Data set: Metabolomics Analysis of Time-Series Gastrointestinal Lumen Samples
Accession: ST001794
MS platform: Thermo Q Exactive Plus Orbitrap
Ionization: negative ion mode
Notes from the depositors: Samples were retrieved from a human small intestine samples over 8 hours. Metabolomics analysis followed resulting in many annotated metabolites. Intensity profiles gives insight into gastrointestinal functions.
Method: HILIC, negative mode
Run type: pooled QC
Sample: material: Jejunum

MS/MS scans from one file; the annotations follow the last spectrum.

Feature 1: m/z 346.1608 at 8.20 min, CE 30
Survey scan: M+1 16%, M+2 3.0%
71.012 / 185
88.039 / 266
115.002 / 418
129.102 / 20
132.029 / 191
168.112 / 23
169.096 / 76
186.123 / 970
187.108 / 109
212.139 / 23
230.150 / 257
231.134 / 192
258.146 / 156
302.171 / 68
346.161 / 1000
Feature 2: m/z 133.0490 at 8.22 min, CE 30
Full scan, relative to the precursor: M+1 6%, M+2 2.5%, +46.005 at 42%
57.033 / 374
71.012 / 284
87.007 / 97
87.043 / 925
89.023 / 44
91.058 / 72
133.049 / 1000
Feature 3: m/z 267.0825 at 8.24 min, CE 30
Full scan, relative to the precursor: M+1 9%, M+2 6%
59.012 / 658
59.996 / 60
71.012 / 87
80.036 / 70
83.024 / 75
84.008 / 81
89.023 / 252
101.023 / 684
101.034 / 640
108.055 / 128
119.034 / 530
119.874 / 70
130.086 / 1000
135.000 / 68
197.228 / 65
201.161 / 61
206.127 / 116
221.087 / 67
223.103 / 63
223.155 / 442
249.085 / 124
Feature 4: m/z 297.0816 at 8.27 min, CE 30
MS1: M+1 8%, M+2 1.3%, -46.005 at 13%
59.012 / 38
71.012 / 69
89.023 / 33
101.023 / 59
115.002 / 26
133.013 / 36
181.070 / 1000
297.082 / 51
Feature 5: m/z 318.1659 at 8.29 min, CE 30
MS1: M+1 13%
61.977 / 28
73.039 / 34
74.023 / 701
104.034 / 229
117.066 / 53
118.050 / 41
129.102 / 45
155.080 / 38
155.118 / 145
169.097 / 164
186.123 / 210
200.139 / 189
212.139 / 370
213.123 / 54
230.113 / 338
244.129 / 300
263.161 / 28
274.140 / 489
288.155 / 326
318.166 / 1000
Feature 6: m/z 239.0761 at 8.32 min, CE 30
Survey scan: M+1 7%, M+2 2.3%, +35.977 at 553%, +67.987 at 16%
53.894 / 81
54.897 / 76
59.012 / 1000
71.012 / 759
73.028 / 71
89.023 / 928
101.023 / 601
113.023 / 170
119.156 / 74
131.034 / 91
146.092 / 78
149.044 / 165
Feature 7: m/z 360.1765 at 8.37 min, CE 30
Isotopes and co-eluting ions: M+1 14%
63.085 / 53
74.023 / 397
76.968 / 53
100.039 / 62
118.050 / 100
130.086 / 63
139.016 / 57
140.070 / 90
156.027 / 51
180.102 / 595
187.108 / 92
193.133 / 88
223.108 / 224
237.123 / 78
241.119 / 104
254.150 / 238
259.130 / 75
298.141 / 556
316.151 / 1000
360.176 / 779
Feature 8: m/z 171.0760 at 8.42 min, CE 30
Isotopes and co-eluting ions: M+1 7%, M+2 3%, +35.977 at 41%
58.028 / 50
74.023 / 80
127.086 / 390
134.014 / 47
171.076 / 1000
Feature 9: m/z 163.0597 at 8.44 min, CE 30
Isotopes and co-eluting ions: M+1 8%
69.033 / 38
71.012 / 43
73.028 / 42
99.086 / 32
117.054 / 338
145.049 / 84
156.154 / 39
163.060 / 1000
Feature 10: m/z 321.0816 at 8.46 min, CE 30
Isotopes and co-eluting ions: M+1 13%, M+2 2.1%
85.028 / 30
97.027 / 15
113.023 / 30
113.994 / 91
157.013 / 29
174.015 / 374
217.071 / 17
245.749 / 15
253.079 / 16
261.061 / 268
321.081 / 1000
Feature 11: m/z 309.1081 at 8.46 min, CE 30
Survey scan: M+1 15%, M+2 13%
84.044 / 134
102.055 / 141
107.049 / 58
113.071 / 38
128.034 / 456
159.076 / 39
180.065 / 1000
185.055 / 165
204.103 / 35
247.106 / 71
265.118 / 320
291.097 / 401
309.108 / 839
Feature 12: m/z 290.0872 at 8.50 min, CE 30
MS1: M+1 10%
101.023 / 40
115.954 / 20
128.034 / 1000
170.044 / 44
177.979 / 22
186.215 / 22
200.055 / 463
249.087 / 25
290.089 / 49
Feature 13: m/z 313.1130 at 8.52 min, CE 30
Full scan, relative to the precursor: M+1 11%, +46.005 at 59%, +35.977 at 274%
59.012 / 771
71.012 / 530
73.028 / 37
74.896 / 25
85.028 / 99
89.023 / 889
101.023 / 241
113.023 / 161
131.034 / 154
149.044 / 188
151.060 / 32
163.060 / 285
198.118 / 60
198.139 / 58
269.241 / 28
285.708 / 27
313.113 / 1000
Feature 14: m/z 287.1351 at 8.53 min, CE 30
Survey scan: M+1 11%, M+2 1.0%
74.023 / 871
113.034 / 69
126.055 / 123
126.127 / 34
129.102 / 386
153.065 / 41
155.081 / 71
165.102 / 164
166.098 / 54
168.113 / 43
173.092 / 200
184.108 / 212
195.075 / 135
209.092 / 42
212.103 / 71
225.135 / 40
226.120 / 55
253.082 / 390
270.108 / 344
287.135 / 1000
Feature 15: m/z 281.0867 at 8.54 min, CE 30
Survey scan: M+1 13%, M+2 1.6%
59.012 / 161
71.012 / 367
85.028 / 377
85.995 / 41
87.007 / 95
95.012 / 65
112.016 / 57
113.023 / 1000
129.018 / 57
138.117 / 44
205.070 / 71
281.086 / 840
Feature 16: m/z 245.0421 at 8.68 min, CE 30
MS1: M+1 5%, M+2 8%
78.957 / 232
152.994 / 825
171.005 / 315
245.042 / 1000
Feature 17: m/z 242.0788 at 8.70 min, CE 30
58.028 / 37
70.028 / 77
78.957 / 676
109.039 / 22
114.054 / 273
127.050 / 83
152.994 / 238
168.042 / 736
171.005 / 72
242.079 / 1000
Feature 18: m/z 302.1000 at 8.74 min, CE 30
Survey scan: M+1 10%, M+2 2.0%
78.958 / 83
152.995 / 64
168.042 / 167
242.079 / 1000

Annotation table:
1 (346.1608): Composition C14H24N3O7-; not identified further.
2 (133.0490): Fragments: 87.043 C4H7O2-, 87.007 C3H3O3-, 71.012 C3H3O2-, 57.033 C3H5O-. Composition C5H9O4-; not identified further.
3 (267.0825): Likely formula C7H14N2O6 ([M+HCOO]-, ion C8H15N2O8-). Likely class: Organooxygen compounds.
Possible structures for C7H14N2O6 [M+HCOO]- (probability): 2-(carbamoylamino)-2-deoxy-galactopyranose, NC(=O)NC1C(O)OC(CO)C(O)C1O: 0.18; Antibiotic SF 1933, NC(=O)NC(C=O)C(O)C(O)C(O)CO: 0.15; NC(=O)NC1OC(CO)C(O)C(O)C1O: 0.10; other: 0.57
4 (297.0816): Composition C10H17O10-; not identified further.
5 (318.1659): Composition C13H24N3O6-; not identified further.
6 (239.0761): Assigned ions: 149.044 C5H9O5-, 113.023 C5H5O3-, 101.023 C4H5O3-, 89.023 C3H5O3-, 71.012 C3H3O2-, 59.012 C2H3O2-. Composition C8H15O8-; not identified further.
Possible structures for C8H16O8 [M-H]- (probability): 2-(2,2-dihydroxyethoxy)-6-(hydroxymethyl)oxane-3,4,5-triol, OCC1OC(OCC(O)O)C(O)C(O)C1O: 0.10; glycero-galacto-Octulose, OCC(O)C1OC(O)(CO)C(O)C(O)C1O: 0.06; 2-(1,2-dihydroxyethoxy)-6-(hydroxymethyl)oxane-3,4,5-triol, OCC(O)OC1OC(CO)C(O)C(O)C1O: 0.05; 6-(1,2,3-trihydroxypropyl)oxane-2,3,4,5-tetrol, OCC(O)C(O)C1OC(O)C(O)C(O)C1O: 0.04; other: 0.75
7 (360.1765): Fragments: 316.151 C13H22N3O6-, 180.102 C10H14NO2-, 74.023 C2H4NO2-. Likely formula C15H27N3O7 ([M-H]-, ion C15H26N3O7-).
Possible structures for C15H27N3O7 [M-H]- (probability): Glu-Ile-Thr, CCC(C)C(NC(=O)C(N)CCC(=O)O)C(=O)NC(C(=O)O)C(C)O: 0.07; Glu-Leu-Thr, CC(C)CC(NC(=O)C(N)CCC(=O)O)C(=O)NC(C(=O)O)C(C)O: 0.04; other: 0.89
8 (171.0760): Composition C7H11N2O3-; not identified further. May be an in-source fragment.
9 (163.0597): Composition C6H11O5-; not identified further.
10 (321.0816): Composition C12H17O10-; not identified further.
11 (309.1081): Fragment formulas: 180.065 C9H10NO3-, 128.034 C5H6NO3-. Composition C14H17N2O6-; not identified further.
12 (290.0872): Fragment formulas: 200.055 C8H10NO5-, 170.044 C7H8NO4-, 128.034 C5H6NO3-. Likely formula C11H17NO8 ([M-H]-, ion C11H16NO8-). Likely class: Carboxylic acids and derivatives.
Possible structures for C11H17NO8 [M-H]- (probability): N-Fructosyl pyroglutamate, O=C(O)C1CCC(=O)N1CC1(O)OC(CO)C(O)C1O: 0.30; O=C(O)C1CCC(=O)N1CC1(O)OCC(O)C(O)C1O: 0.17; O=C(CN1C(=O)CCC1C(=O)O)C(O)C(O)C(O)CO: 0.05; other: 0.48
13 (313.1130): Main product ions: 89.023 C3H5O3-, 59.012 C2H3O2-. Composition C11H21O10-; not identified further.
14 (287.1351): Composition C11H19N4O5-; not identified further. May be an in-source fragment.
15 (281.0867): Assigned ions: 113.023 C5H5O3-, 85.028 C4H5O2-. Likely formula C10H18O9 ([M-H]-, ion C10H17O9-).
16 (245.0421): Composition C6H14O8P-; not identified further.
17 (242.0788): Composition C7H17NO6P-; not identified further.
18 (302.1000): Composition C9H21NO8P-; not identified further.
Possible structures (probability): Glycero-3-phosphocholine, C[N+](C)(C)CCOP(=O)([O-])OCC(O)CO as [M+HCOO]-: 0.28; CN(C)CCOP(=O)(O)OCC(O)CO as [M+CH3COO]-: 0.09; beta-glycerylphosphocholine, C[N+](C)(C)CCOP(=O)([O-])OC(CO)CO as [M+HCOO]-: 0.05; other: 0.58
